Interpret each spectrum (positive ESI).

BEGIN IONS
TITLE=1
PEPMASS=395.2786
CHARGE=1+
377.2699 999 C23H37O4+ (loss of H2O)
395.2819 716 C23H39O5+ precursor
209.1179 657 C12H17O3+ (loss of C11H22O2)
209.1535 535 C13H21O2+ (loss of C10H18O3)
379.2477 533 C22H35O5+ (loss of CH4)
99.0437 529 C5H7O2+
295.2272 473 C18H31O3+ (loss of C5H8O2)
207.1393 435 C13H19O2+ (loss of C10H20O3)
125.0973 433
165.0908 428 C10H13O2+
183.1384 393 C11H19O2+
393.2265 344
359.2599 339 C23H35O3+ (loss of 2 H2O)
155.1061 337 C9H15O2+
END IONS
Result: Ion formula probably C23H39O5+. Estimated probability 0.57. Retention 297 s.

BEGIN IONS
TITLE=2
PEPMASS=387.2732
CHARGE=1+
205.1320 999 C10H18N2NaO+ (loss of C10H18N2O)
206.1342 122
178.1198 105 C9H17NNaO+
335.2211 30
109.0655 30
133.0869 22
149.0992 22
156.1378 21
END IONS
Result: Composition C20H36N4NaO2+; not identified further. Estimated probability 0.98. Retention 211 s.

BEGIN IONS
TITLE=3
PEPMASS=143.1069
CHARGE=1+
125.0969 999 C8H13O+ (loss of H2O)
143.1070 624 C8H15O2+ precursor
97.1016 452 C7H13+ (loss of CH2O2)
83.0855 200 C6H11+ (loss of C2H4O2)
107.0853 152 C8H11+ (loss of 2 H2O)
85.0657 74 C5H9O+ (loss of C3H6O)
81.0730 64
126.0990 49
98.1034 46
79.0551 38
96.9909 34
100.0474 30
103.0745 29
125.0561 29
END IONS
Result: Composition C8H15O2+; not identified further. Likely class: Lactones. Estimated probability 1.00. Retention 182 s.

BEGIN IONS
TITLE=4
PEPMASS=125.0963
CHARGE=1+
125.0970 999 C8H13O+ precursor
107.0855 231 C8H11+ (loss of H2O)
97.1008 188 C7H13+ (loss of CO)
98.1071 110
83.0492 99 C5H7O+ (loss of C3H6)
81.0731 83
97.0615 62
109.1002 61
95.0895 56
108.0892 54
END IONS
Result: Composition C8H13O+; not identified further. Estimated probability 0.98. Retention 184 s.
Candidates for C8H12O [M+H]+, with the chance of each: 2-methylhepta-2,4-dienal, CCC=CC=C(C)C=O, p=0.07; 6-methylhepta-2,5-dienal, CC(C)=CCC=CC=O, p=0.04; not listed, p=0.89

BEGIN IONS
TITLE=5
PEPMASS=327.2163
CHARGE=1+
291.1958 999 C18H27O3+ (loss of 2 H2O)
309.2068 449 C18H29O4+ (loss of H2O)
307.1913 279
310.2133 269 C18H30O4+•
159.0835 227
293.2131 224
95.0860 219 C7H11+
263.2007 210 C17H27O2+ (loss of CH2O2 + H2O)
325.2003 200
273.1831 188 C18H25O2+ (loss of 3 H2O)
149.0990 184
131.0890 176
292.2053 176 C18H28O3+•
135.1213 164
END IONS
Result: Composition C18H31O5+; not identified further. Estimated probability 0.92. Retention 304 s.

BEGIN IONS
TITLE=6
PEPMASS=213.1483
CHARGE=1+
195.1376 999 C12H19O2+ (loss of H2O)
177.1279 526 C12H17O+ (loss of 2 H2O)
149.1321 465 C11H17+ (loss of CH2O2 + H2O)
159.1148 449
81.0690 362 C6H9+ (loss of C6H12O3)
107.0854 360 C8H11+ (loss of C4H10O3)
133.1036 350
135.1160 339 C10H15+ (loss of C2H6O3)
91.0526 292
93.0696 289 C7H9+ (loss of C5H12O3)
196.1433 277
79.0547 245 C6H7+ (loss of C6H14O3)
213.1481 225 C12H21O3+ precursor
95.0850 186 C7H11+ (loss of C5H10O3)
END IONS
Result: Composition C12H21O3+; not identified further. Estimated probability 0.99. Retention 266 s.

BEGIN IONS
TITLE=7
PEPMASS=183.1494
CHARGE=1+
156.1383 999 C9H18NO+ (loss of HCN)
183.1498 880 C10H19N2O+ precursor
123.0420 101
127.0785 92
165.0898 90
125.1031 84
85.0999 78
160.0779 78
83.0873 71
180.0872 71
157.1384 68
125.0608 65
93.0687 64
124.0888 59
END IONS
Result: Likely formula C10H18N2O ([M+H]+, ion C10H19N2O+). Estimated probability 0.91. Retention 311 s.

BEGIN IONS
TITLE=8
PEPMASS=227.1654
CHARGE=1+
209.1539 999 C13H21O2+ (loss of H2O)
127.1122 877 C8H15O+ (loss of C5H8O2)
227.1657 620 C13H23O3+ precursor
109.1016 362 C8H13+ (loss of C5H10O3)
151.1122 259 C10H15O+ (loss of C3H8O2)
191.1440 234 C13H19O+ (loss of 2 H2O)
123.0806 165 C8H11O+ (loss of C5H12O2)
210.1569 144
167.1431 103 C11H19O+ (loss of C2H4O2)
133.1010 97 C10H13+ (loss of C3H10O3)
149.1323 92 C11H17+ (loss of C2H6O3)
125.0967 87 C8H13O+ (loss of C5H10O2)
99.0440 81 C5H7O2+ (loss of C8H16O)
128.1157 77
END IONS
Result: Composition C13H23O3+; not identified further. Estimated probability 1.00. Retention 198 s.

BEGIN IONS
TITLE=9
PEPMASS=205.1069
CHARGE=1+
187.0969 999 C9H15O4+ (loss of H2O)
169.0870 783 C9H13O3+ (loss of 2 H2O)
151.0751 580 C9H11O2+ (loss of 3 H2O)
123.0799 430 C8H11O+ (loss of CH6O4)
95.0856 212 C7H11+ (loss of C2H6O5)
178.1212 163
96.0906 161
139.1165 156
124.0831 151
170.0900 149
176.0603 126
163.0522 112
167.0646 112
148.8963 110
END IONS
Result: Composition C9H17O5+; not identified further. Estimated probability 0.98. Retention 131 s.

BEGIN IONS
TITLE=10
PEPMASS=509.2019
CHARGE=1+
181.0506 999 C9H9O4+
343.1028 135 C15H19O9+ (loss of C10H14O2)
182.0535 106
199.0598 73 C9H11O5+
325.0923 59 C15H17O8+ (loss of C10H16O3)
325.1974 36
155.0702 34
344.1052 32
183.0568 27
507.2551 24
183.1482 23
325.1619 23
140.0457 22
END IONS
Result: Likely formula C25H32O11 ([M+H]+, ion C25H33O11+). Likely class: Tannins. Estimated probability 0.96. Retention 215 s.

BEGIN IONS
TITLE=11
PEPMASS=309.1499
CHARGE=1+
309.1509 999 C20H21O3+ precursor
162.0683 103 C10H10O2+•
235.0761 82 C16H11O2+ (loss of C4H10O)
137.0592 62 C8H9O2+ (loss of C12H12O)
107.0497 57 C7H7O+
267.1030 56 C17H15O3+ (loss of C3H6)
277.1225 52 C19H17O2+ (loss of CH4O)
161.0598 52 C10H9O2+ (loss of C10H12O)
133.0650 50 C9H9O+ (loss of C11H12O2)
207.0797 47 C15H11O+ (loss of C5H10O2)
291.1979 44
229.0884 40
255.1016 39 C16H15O3+ (loss of C4H6)
157.0637 30
END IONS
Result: Composition C20H21O3+; not identified further. Estimated probability 0.98. Retention 304 s.

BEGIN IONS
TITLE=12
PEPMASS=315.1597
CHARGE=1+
107.0496 999 C7H7O+
133.0655 530 C9H9O+ (loss of C10H14O3)
191.1077 177 C12H15O2+ (loss of C7H8O2)
297.1490 152 C19H21O3+ (loss of H2O)
149.0594 134 C9H9O2+ (loss of C10H14O2)
177.0916 128 C11H13O2+ (loss of C8H10O2)
134.0675 106
105.0701 54 C8H9+
165.0913 52 C10H13O2+ (loss of C9H10O2)
121.0650 50 C8H9O+ (loss of C11H14O3)
299.1511 46
211.0751 45 C14H11O2+ (loss of C5H12O2)
178.0932 44
281.1777 41
END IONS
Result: Composition C19H23O4+; not identified further. Likely class: Diarylheptanoids. Estimated probability 1.00. Retention 211 s.

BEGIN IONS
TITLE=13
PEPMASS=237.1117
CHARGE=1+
219.1021 999 C13H15O3+ (loss of H2O)
189.0919 374 C12H13O2+ (loss of CH4O2)
237.1102 311 C13H17O4+ precursor
220.1063 250
174.0675 156 C11H10O2+•
201.0921 124 C13H13O2+ (loss of 2 H2O)
159.0816 120
137.0954 89 C9H13O+ (loss of C4H4O3)
157.0625 88
153.0953 82
175.0718 82
160.0576 80
221.1180 80
173.1285 79
END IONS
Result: Composition C13H17O4+; not identified further. Estimated probability 0.95. Retention 183 s.

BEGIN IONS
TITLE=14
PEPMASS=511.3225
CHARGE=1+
267.1568 999 C13H24NaO4+
181.0496 248 C9H9O4+
268.1593 150
265.1422 133
267.1234 56 C14H19O5+
283.1564 44
285.1293 34
343.0992 31
249.1481 30
509.2538 30
325.0906 29
199.0597 28
177.1293 27
251.1292 26
END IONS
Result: Composition C26H48NaO8+; not identified further. Estimated probability 0.98. Retention 194 s.

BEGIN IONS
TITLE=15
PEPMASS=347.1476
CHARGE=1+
211.0755 999 C14H11O2+ (loss of C5H12O4)
185.0816 659 C9H13O4+ (loss of C10H10O2)
311.1279 363 C19H19O4+ (loss of 2 H2O)
225.0911 260 C15H13O2+ (loss of C4H10O4)
251.1050 203 C17H15O2+ (loss of C2H8O4)
293.1200 193
253.0850 176 C16H13O3+ (loss of C3H10O3)
269.1169 156 C17H17O3+ (loss of C2H6O3)
250.0952 156
212.0795 153
183.0810 128 C13H11O+ (loss of C6H12O5)
275.1065 127 C19H15O2+ (loss of H8O4)
153.0546 117 C8H9O3+ (loss of C11H14O3)
171.0996 104
END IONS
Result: Likely formula C19H22O6 ([M+H]+, ion C19H23O6+). Estimated probability 0.92. Retention 166 s.
Candidates for C19H22O6 [M+H]+, with the chance of each: Oc1ccc2cc1-c1cc(ccc1O)CC(O)C(O)CC(O)C(O)C2, p=0.35; Oc1ccc2cc1-c1cc(ccc1O)CC(O)C(O)C(O)CC(O)C2, p=0.11; not listed, p=0.54

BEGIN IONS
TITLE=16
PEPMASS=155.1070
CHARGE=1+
155.1074 999 C9H15O2+ precursor
137.0968 404 C9H13O+ (loss of H2O)
95.0856 402 C7H11+ (loss of C2H4O2)
109.1012 322 C8H13+ (loss of CH2O2)
119.0853 142 C9H11+ (loss of 2 H2O)
85.0275 123 C4H5O2+ (loss of C5H10)
127.1118 90 C8H15O+ (loss of CO)
93.0700 87 C7H9+ (loss of C2H6O2)
101.0612 66
107.0851 66 C8H11+ (loss of CH4O2)
91.0540 62 C7H7+ (loss of C2H8O2)
95.0502 55 C6H7O+ (loss of C3H8O)
99.0799 50 C6H11O+ (loss of C3H4O)
111.0818 50
END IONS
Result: Composition C9H15O2+; not identified further. Estimated probability 1.00. Retention 226 s.

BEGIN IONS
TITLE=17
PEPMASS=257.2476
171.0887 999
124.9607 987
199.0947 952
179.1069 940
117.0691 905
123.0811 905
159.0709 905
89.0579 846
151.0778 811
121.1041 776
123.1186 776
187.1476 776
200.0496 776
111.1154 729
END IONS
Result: No confident match or formula. Retention 67 s.

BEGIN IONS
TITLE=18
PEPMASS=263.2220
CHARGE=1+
151.0963 999 C6H15O4+ (loss of C8H16)
89.0591 688
133.0864 558
263.2206 433 C14H31O4+ precursor
157.1611 261
91.0754 215 C4H11O2+ (loss of C10H20O2)
201.1867 110
215.0430 106
235.1317 92
134.0587 91
153.0905 91
95.0838 88
145.1097 87
203.1885 86
END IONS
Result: Likely formula C14H30O4 ([M+H]+, ion C14H31O4+). Likely class: Organooxygen compounds. Estimated probability 0.92. Retention 322 s.
Candidates for C14H30O4 [M+H]+, with the chance of each: 2-[2-(2-octoxyethoxy)ethoxy]ethanol, CCCCCCCCOCCOCCOCCO, p=0.45; 2-[2-[2-(2-ethylhexoxy)ethoxy]ethoxy]ethanol, CCCCC(CC)COCCOCCOCCO, p=0.04; not listed, p=0.51

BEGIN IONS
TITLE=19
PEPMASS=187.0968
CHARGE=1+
123.0809 999 C8H11O+ (loss of CH2O2 + H2O)
187.0972 728 C9H15O4+ precursor
169.0855 366 C9H13O3+ (loss of H2O)
151.0761 331 C9H11O2+ (loss of 2 H2O)
141.0909 327 C8H13O2+ (loss of CH2O2)
95.0865 214 C7H11+ (loss of C2H4O4)
127.0751 186 C7H11O2+ (loss of C2H4O2)
170.1188 182
171.1027 115
101.0242 95 C4H5O3+ (loss of C5H10O)
153.0985 79
106.9781 78
159.1009 78 C8H15O3+ (loss of CO)
97.0672 76
END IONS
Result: Likely formula C9H14O4 ([M+H]+, ion C9H15O4+). Estimated probability 0.82. Retention 166 s.

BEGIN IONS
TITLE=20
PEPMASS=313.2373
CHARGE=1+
295.2279 999 C18H31O3+ (loss of H2O)
277.2151 695 C18H29O2+ (loss of 2 H2O)
294.2168 194
195.1392 184 C12H19O2+ (loss of C6H14O2)
109.1014 162 C8H13+
313.2392 156 C18H33O4+ precursor
135.1191 155
165.0902 133 C10H13O2+ (loss of C8H20O2)
278.2198 119
139.1135 118
165.1284 114 C11H17O+ (loss of C7H16O3)
109.0639 113 C7H9O+
81.0713 110
127.0779 110
END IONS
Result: Composition C18H33O4+; not identified further. Estimated probability 0.97. Retention 265 s.

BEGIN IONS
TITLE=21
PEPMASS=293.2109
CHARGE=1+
275.1995 999 C18H27O2+ (loss of H2O)
293.2090 792 C18H29O3+ precursor
211.1330 671 C12H19O3+ (loss of C6H10)
153.0918 656 C9H13O2+ (loss of C9H16O)
277.1795 531 C17H25O3+ (loss of CH4)
133.1004 429 C10H13+ (loss of C8H16O3)
99.0450 414 C5H7O2+ (loss of C13H22O)
125.0957 414 C8H13O+ (loss of C10H16O2)
109.0649 374 C7H9O+ (loss of C11H20O2)
165.1277 337 C11H17O+ (loss of C7H12O2)
277.1554 310
93.0695 298 C7H9+
109.1012 285 C8H13+ (loss of C10H16O3)
209.1202 280
END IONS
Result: Composition C18H29O3+; not identified further. Estimated probability 0.97. Retention 221 s.

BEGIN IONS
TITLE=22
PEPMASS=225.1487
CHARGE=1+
207.1388 999 C13H19O2+ (loss of H2O)
225.1494 784 C13H21O3+ precursor
209.1532 299
208.1402 231
151.1106 217
149.0964 164 C10H13O+ (loss of C3H8O2)
207.1021 160
99.0451 158 C5H7O2+ (loss of C8H14O)
109.1011 150 C8H13+ (loss of C5H8O3)
191.1436 144
123.0802 134 C8H11O+ (loss of C5H10O2)
137.0956 127 C9H13O+ (loss of C4H8O2)
121.1004 126 C9H13+ (loss of C4H8O3)
127.1093 126
END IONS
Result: Likely formula C13H20O3 ([M+H]+, ion C13H21O3+). Estimated probability 0.92. Retention 206 s.

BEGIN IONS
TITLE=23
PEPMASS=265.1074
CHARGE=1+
205.0866 999 C12H13O3+ (loss of C2H4O2)
173.0600 619 C11H9O2+ (loss of C3H8O3)
217.0845 461 C13H13O3+ (loss of CH4O2)
206.0864 263
145.0653 245 C10H9O+ (loss of C4H8O4)
190.0659 245
207.1371 200
249.1473 197
129.0696 193 C10H9+ (loss of C4H8O5)
191.0683 178
203.1480 164
207.1013 156 C12H15O3+ (loss of C2H2O2)
147.0776 149
247.1395 149
END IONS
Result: Composition C14H17O5+; not identified further. Estimated probability 0.94. Retention 236 s.

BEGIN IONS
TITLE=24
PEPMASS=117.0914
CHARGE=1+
117.0915 999 C6H13O2+ precursor
89.0596 166 C4H9O2+ (loss of C2H4)
87.0433 108 C4H7O2+ (loss of C2H6)
75.0443 55 C3H7O2+ (loss of C3H6)
97.0687 26
90.0631 17
87.0104 14
101.0602 14 C5H9O2+ (loss of CH4)
88.0520 13
99.0822 11
83.0483 8 C5H7O+ (loss of CH6O)
90.9748 7
81.0683 7
82.0701 6
END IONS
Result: Likely formula C6H12O2 ([M+H]+, ion C6H13O2+). Estimated probability 0.97. Retention 222 s.
Candidates for C6H12O2 [M+H]+, with the chance of each: hexanoate, CCCCCC(=O)O, p=0.37; 4-Methylvaleric acid, CC(C)CCC(=O)O, p=0.07; 2-Methylvaleric Acid, CCCC(C)C(=O)O, p=0.04; 2,2-dimethylbutyric acid, CCC(C)(C)C(=O)O, p=0.03; 2-ethylbutyric acid, CCC(CC)C(=O)O, p=0.03; not listed, p=0.46

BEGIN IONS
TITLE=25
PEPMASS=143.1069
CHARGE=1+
143.1066 999 C8H15O2+ precursor
125.0964 478 C8H13O+ (loss of H2O)
97.1014 214 C7H13+ (loss of CH2O2)
107.0859 197 C8H11+ (loss of 2 H2O)
81.0684 120
125.0608 112
97.0642 110 C6H9O+ (loss of C2H6O)
132.0431 90
85.0688 67
126.1036 63
123.0349 62
127.0742 60
132.0249 59
84.9609 58
END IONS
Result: Composition C8H15O2+; not identified further. Estimated probability 1.00. Retention 48 s.
Candidates for C8H14O2 [M+H]+, with the chance of each: 4,6-dimethyloxepan-2-one, CC1COC(=O)CC(C)C1, p=0.13; CCCC1CCCC(=O)O1, p=0.08; 5,7-dimethyloxepan-2-one, CC1CCC(=O)OC(C)C1, p=0.05; gamma-Octanolactone, CCCCC1CCC(=O)O1, p=0.05; 4-butyloxolan-2-one, CCCCC1COC(=O)C1, p=0.04; not listed, p=0.65

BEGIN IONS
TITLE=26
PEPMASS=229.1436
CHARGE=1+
211.1324 999 C12H19O3+ (loss of H2O)
193.1205 214
109.1028 167
97.1005 160 C7H13+ (loss of C5H8O4)
91.0537 145 C7H7+ (loss of C5H14O4)
229.1414 139 C12H21O4+ precursor
212.1313 131
95.0855 126 C7H11+ (loss of C5H10O4)
157.1011 126 C12H13+ (loss of H8O4)
210.1587 125
129.1215 116
149.0932 106
119.0866 98 C9H11+ (loss of C3H10O4)
165.1631 95
END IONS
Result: Composition C12H21O4+; not identified further. Estimated probability 0.95. Retention 283 s.

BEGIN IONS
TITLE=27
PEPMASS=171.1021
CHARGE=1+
97.1005 999 C7H13+ (loss of C2H2O3)
125.0964 517 C8H13O+ (loss of CH2O2)
107.0860 490 C8H11+ (loss of CH2O2 + H2O)
153.0913 460 C9H13O2+ (loss of H2O)
171.1022 410 C9H15O3+ precursor
98.1065 243
85.0277 235 C4H5O2+ (loss of C5H10O)
93.0688 231
81.0683 182
135.0819 176
130.0109 151
146.0620 151
79.0540 141 C6H7+ (loss of C3H8O3)
129.0923 135
END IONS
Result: Composition C9H15O3+; not identified further. Estimated probability 1.00. Retention 191 s.

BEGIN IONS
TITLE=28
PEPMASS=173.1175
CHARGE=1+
113.0960 999 C7H13O+ (loss of C2H4O2)
155.1063 951 C9H15O2+ (loss of H2O)
137.0968 849 C9H13O+ (loss of 2 H2O)
95.0854 832 C7H11+ (loss of C2H6O3)
109.1003 488 C8H13+ (loss of CH2O2 + H2O)
156.1087 283
119.0836 253
93.0703 217 C7H9+ (loss of C2H8O3)
113.0580 166
91.0590 145
111.0805 130 C7H11O+ (loss of C2H6O2)
110.1082 122
110.0387 114
99.0442 106 C5H7O2+ (loss of C4H10O)
END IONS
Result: Likely formula C9H16O3 ([M+H]+, ion C9H17O3+). Estimated probability 0.90. Retention 230 s.

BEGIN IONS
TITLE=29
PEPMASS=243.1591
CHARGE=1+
207.1384 999 C13H19O2+ (loss of 2 H2O)
225.1497 468 C13H21O3+ (loss of H2O)
243.1580 365 C13H23O4+ precursor
95.0485 312 C6H7O+ (loss of C7H16O3)
125.0969 309 C8H13O+ (loss of C5H10O3)
149.0967 255 C10H13O+ (loss of C3H10O3)
107.0854 225 C8H11+ (loss of C5H12O4)
143.1052 185
123.0798 181 C8H11O+ (loss of C5H12O3)
179.1061 181 C11H15O2+ (loss of C2H8O2)
99.0449 180 C5H7O2+ (loss of C8H16O2)
208.1413 180
227.1317 175
225.1127 168
END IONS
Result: Likely formula C13H22O4 ([M+H]+, ion C13H23O4+). Estimated probability 0.93. Retention 169 s.

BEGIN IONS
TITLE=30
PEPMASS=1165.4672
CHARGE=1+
249.1121 999 C14H17O4+
267.1229 582 C14H19O5+
250.1146 184
268.1267 70
251.1255 46
421.1838 41 C22H29O8+
583.2418 31
429.1769 23
417.1545 21
END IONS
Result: Composition C56H77O26+; not identified further. Estimated probability 1.00. Retention 183 s.
Candidates for C28H38O13 [2M+H]+, with the chance of each: Lyoniresinol 9'-glucoside, COc1cc(C2c3c(cc(OC)c(O)c3OC)CC(CO)C2COC2OC(CO)C(O)C(O)C2O)cc(OC)c1O, p=0.30; Lyoniresinol 9-glucoside, COc1cc(C2c3c(cc(OC)c(O)c3OC)CC(COC3OC(CO)C(O)C(O)C3O)C2CO)cc(OC)c1O, p=0.12; COc1cc(C2c3c(cc(OC)c(OC)c3O)CC(COC3OC(CO)C(O)C(O)C3O)C2CO)cc(O)c1OC, p=0.03; not listed, p=0.55

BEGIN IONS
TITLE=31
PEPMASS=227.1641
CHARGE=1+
127.0761 999 C7H11O2+ (loss of C6H12O)
209.1549 594 C13H21O2+ (loss of H2O)
163.1108 283 C11H15O+ (loss of C2H8O2)
191.1426 241 C13H19O+ (loss of 2 H2O)
153.0915 229 C9H13O2+ (loss of C4H10O)
127.1120 217 C8H15O+ (loss of C5H8O2)
227.1640 194 C13H23O3+ precursor
151.1113 175 C10H15O+ (loss of C3H8O2)
123.0795 169 C8H11O+ (loss of C5H12O2)
99.0446 163 C5H7O2+ (loss of C8H16O)
135.1172 158 C10H15+ (loss of C3H8O3)
209.1176 149
109.1005 147 C8H13+ (loss of C5H10O3)
128.0778 127
END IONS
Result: Composition C13H23O3+; not identified further. Estimated probability 1.00. Retention 230 s.

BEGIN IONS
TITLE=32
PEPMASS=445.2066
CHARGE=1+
265.1434 999 C15H21O4+ (loss of C6H12O6)
247.1337 159 C15H19O3+ (loss of C6H14O7)
266.1472 152
193.0851 86 C11H13O3+
217.1221 65 C14H17O2+
199.1095 59
159.0830 59
173.1324 58 C13H17+
175.0769 45
145.1040 39
223.0950 39
187.1116 37 C13H15O+
248.1390 36
211.1119 34 C15H15O+
END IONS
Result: C21H32O10, [M+H]+: CC(C=CC1(O)C2(C)COC1(C)CC(OC1OC(CO)C(O)C(O)C1O)C2)=CC(=O)O or an isomer (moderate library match). Retention 169 s.

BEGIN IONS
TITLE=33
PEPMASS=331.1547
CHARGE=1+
211.0748 999 C14H11O2+ (loss of C5H12O3)
277.1222 871 C19H17O2+ (loss of 3 H2O)
295.1354 678
237.0922 487 C16H13O2+ (loss of C3H10O3)
259.1120 259 C19H15O+ (loss of H8O4)
297.1696 237
313.1477 210
235.0765 200 C16H11O2+ (loss of C3H12O3)
197.0634 181
249.0944 181
278.1269 177
183.0809 169 C13H11O+ (loss of C6H12O4)
212.0800 165
251.1045 161
END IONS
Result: Likely formula C19H22O5 ([M+H]+, ion C19H23O5+). Estimated probability 0.93. Retention 187 s.
Candidates for C19H22O5 [M+H]+, with the chance of each: Oc1ccc2cc1-c1cc(ccc1O)CC(O)C(O)CCC(O)C2, p=0.24; Oc1ccc2cc1-c1cc(ccc1O)CC(O)C(O)CC(O)CC2, p=0.09; not listed, p=0.67

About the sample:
Listed for the study as a whole: Homo sapiens, environmental samples
MS platform: maXis
Preparation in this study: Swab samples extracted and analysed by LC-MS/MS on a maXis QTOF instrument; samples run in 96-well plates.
Material: house floor surface
Dataset: Amazon skin and environmental samples
Accession: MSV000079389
